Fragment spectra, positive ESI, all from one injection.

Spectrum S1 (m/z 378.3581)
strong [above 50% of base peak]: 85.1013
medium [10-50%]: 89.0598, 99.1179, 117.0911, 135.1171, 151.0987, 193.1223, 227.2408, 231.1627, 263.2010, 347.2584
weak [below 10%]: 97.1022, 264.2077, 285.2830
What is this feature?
The ion is C21H48NO4+. Another ion of the same compound would help confirm this. tR 5.9 min.
Peak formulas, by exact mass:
  135.1171 = C10H15+
  117.0911 = C6H13O2+
  99.1179 = C7H15+
  97.1022 = C7H13+
  85.1013 = C6H13+

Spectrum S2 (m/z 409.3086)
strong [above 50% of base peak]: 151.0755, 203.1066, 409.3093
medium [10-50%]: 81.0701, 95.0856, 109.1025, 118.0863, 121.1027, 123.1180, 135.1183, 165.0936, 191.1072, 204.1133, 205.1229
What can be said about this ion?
The ion is C28H41O2+. Class: Prenol lipids. tR 5.9 min.
Peak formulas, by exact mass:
  409.3093 = C28H41O2+ precursor
  205.1229 = C13H17O2+
  204.1133 = C13H16O2+•
  203.1066 = C13H15O2+
  191.1072 = C12H15O2+
  151.0755 = C9H11O2+
  95.0856 = C7H11+
  81.0701 = C6H9+
Chance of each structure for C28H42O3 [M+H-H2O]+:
  13'-Hydroxy-gamma-tocotrienol, CC(=CCCC(C)=CCCC(C)=CCCC1(C)CCc2cc(O)c(C)c(C)c2O1)CO 0.12
  something else 0.88

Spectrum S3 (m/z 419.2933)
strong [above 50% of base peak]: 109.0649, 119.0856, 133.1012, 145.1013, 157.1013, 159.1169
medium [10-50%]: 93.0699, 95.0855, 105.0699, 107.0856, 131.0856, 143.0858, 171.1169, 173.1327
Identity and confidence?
Best ion formula, uncertain: C29H39O2+. tR 5.9 min.
Peak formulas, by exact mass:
  173.1327 = C13H17+
  171.1169 = C13H15+
  159.1169 = C12H15+
  157.1013 = C12H13+
  145.1013 = C11H13+
  143.0858 = C11H11+
  133.1012 = C10H13+
  131.0856 = C10H11+
  119.0856 = C9H11+
  109.0649 = C7H9O+
  107.0856 = C8H11+
  105.0699 = C8H9+
  95.0855 = C7H11+
  93.0699 = C7H9+

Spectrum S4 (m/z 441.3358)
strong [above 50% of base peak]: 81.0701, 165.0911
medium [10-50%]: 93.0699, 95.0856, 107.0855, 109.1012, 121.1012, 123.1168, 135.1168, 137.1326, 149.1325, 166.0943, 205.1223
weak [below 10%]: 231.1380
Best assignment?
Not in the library, but it fragments like a known compound (CC(C)=CCCC(C)=CCCC(C)=CCC=C(C)CCc1cc(O)cc(O)c1O) offset by +42.0470 = +C3H6. (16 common, 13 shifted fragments) So [M+H]+ of C29H44O3. Treat the relationship as a lead only. tR 6.0 min.
Peak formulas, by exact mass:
  231.1380 = C15H19O2+
  205.1223 = C13H17O2+
  165.0911 = C10H13O2+
  149.1325 = C11H17+
  137.1326 = C10H17+
  135.1168 = C10H15+
  123.1168 = C9H15+
  121.1012 = C9H13+
  109.1012 = C8H13+
  107.0855 = C8H11+
  95.0856 = C7H11+
  93.0699 = C7H9+
  81.0701 = C6H9+

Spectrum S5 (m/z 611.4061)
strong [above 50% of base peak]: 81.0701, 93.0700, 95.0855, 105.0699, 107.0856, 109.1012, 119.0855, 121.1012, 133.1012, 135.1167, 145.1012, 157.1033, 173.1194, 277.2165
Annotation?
Ion C41H55O4+; neutral C41H54O4, RDBE 15; structure open. tR 6.0 min.
Peak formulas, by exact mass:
  277.2165 = C18H29O2+
  145.1012 = C11H13+
  135.1167 = C10H15+
  133.1012 = C10H13+
  121.1012 = C9H13+
  119.0855 = C9H11+
  109.1012 = C8H13+
  107.0856 = C8H11+
  105.0699 = C8H9+
  95.0855 = C7H11+
  93.0700 = C7H9+
  81.0701 = C6H9+

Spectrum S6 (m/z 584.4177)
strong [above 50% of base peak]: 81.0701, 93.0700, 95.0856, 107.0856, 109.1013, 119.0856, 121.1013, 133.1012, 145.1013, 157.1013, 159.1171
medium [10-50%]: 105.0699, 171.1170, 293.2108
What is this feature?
The ion is best explained as C32H58NO8+. tR 6.2 min.
Peak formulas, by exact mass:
  293.2108 = C18H29O3+
  171.1170 = C13H15+
  159.1171 = C12H15+
  157.1013 = C12H13+
  145.1013 = C11H13+
  133.1012 = C10H13+
  121.1013 = C9H13+
  119.0856 = C9H11+
  109.1013 = C8H13+
  107.0856 = C8H11+
  105.0699 = C8H9+
  95.0856 = C7H11+
  93.0700 = C7H9+
  81.0701 = C6H9+

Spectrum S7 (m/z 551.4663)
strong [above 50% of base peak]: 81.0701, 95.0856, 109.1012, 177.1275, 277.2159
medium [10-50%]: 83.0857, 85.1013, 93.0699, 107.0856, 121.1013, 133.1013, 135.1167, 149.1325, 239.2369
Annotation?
Best ion formula, uncertain: C34H63O5+. tR 6.2 min.
Peak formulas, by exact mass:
  277.2159 = C18H29O2+
  239.2369 = C16H31O+
  177.1275 = C12H17O+
  149.1325 = C11H17+
  135.1167 = C10H15+
  133.1013 = C10H13+
  121.1013 = C9H13+
  109.1012 = C8H13+
  107.0856 = C8H11+
  95.0856 = C7H11+
  93.0699 = C7H9+
  85.1013 = C6H13+
  83.0857 = C6H11+
  81.0701 = C6H9+

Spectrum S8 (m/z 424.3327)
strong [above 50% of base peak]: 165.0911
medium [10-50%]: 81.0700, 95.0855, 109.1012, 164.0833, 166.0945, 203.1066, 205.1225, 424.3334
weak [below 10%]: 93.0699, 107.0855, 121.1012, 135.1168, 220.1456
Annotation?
Level 4: C29H44O2+. tR 6.2 min.
Peak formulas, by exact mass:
  424.3334 = C29H44O2+ precursor
  205.1225 = C13H17O2+
  203.1066 = C13H15O2+
  165.0911 = C10H13O2+
  164.0833 = C10H12O2+•
  135.1168 = C10H15+
  121.1012 = C9H13+
  109.1012 = C8H13+
  107.0855 = C8H11+
  95.0855 = C7H11+
  93.0699 = C7H9+
  81.0700 = C6H9+

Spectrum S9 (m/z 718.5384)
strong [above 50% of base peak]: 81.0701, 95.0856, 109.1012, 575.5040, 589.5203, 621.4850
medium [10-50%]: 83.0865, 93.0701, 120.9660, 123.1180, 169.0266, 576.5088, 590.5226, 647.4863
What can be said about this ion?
The ion is C39H77NO8P+. Class: Glycerophospholipids. tR 6.2 min.
Peak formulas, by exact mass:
  621.4850 = C34H70O7P+ (C5H7NO lost)
  589.5203 = C38H69O4+
  575.5040 = C37H67O4+
  169.0266 = C4H10O5P+
  109.1012 = C8H13+
  95.0856 = C7H11+
  93.0701 = C7H9+
  83.0865 = C6H11+
  81.0701 = C6H9+

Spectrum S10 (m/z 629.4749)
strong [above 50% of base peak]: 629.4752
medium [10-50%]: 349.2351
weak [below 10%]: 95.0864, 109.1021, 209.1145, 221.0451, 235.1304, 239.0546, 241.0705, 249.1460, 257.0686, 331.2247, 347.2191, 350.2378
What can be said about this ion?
C37H66NaO6+; most likely C37H66O6 as [M+Na]+. No structure assigned. tR 6.3 min.
Peak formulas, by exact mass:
  629.4752 = C37H66NaO6+ precursor
  349.2351 = C19H34NaO4+
  347.2191 = C19H32NaO4+
  331.2247 = C19H32NaO3+
  249.1460 = C13H22NaO3+
  241.0705 = C11H13O6+
  235.1304 = C12H20NaO3+
  209.1145 = C10H18NaO3+
  109.1021 = C8H13+
  95.0864 = C7H11+

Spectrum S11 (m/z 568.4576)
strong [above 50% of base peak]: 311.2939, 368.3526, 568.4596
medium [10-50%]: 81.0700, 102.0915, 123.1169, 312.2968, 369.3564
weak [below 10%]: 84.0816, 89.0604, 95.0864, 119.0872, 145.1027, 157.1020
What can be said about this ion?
C33H62NO6+; most likely C33H61NO6 as [M+H]+. No structure assigned. Class: Fatty Acyls. tR 6.5 min.
Peak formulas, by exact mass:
  568.4596 = C33H62NO6+ precursor
  368.3526 = C23H46NO2+
  311.2939 = C20H39O2+
  157.1020 = C12H13+
  123.1169 = C9H15+
  102.0915 = C5H12NO+
  95.0864 = C7H11+
  84.0816 = C5H10N+
  81.0700 = C6H9+
Chance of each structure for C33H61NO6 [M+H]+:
  CCCCCCCCCCCCCCCCCC(=O)OCCN1C(C)(C)CC(OC(=O)CCC(=O)O)CC1(C)C (in silico) 0.22
  something else 0.78

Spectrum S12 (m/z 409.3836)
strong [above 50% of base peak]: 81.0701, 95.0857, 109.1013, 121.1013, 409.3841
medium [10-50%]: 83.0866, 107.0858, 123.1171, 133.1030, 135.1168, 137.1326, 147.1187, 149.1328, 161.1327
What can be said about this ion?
The ion is C30H49+. tR 6.5 min.
Peak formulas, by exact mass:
  409.3841 = C30H49+ precursor
  161.1327 = C12H17+
  149.1328 = C11H17+
  137.1326 = C10H17+
  135.1168 = C10H15+
  123.1171 = C9H15+
  121.1013 = C9H13+
  109.1013 = C8H13+
  107.0858 = C8H11+
  95.0857 = C7H11+
  81.0701 = C6H9+

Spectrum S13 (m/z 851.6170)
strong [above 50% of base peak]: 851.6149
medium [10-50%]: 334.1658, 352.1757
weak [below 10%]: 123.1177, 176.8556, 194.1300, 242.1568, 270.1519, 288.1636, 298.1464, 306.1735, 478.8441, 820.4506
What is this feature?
No annotation. tR 6.6 min.

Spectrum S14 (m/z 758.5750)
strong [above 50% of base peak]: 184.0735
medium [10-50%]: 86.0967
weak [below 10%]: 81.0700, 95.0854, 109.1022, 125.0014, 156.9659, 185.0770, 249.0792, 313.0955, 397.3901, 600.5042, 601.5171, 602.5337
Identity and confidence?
[M+H]+ of PC 34:2, C42H80NO8P. tR 6.9 min.
Peak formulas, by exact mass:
  601.5171 = C39H69O4+
  184.0735 = C5H15NO4P+
  95.0854 = C7H11+
  86.0967 = C5H12N+
  81.0700 = C6H9+

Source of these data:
Organism or sample type: Zea mays with Bacillus subtilis
Instrument: Q-Exactive
Preparation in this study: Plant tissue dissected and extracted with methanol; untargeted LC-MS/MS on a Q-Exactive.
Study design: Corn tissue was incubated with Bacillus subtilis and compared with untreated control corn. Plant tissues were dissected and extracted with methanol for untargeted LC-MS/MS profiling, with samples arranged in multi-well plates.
Treatment: Bacillus subtilis inoculation
Extract: methanol
Material: corn plant tissue
Data set: Corn-Bacillus Interaction V
Tags: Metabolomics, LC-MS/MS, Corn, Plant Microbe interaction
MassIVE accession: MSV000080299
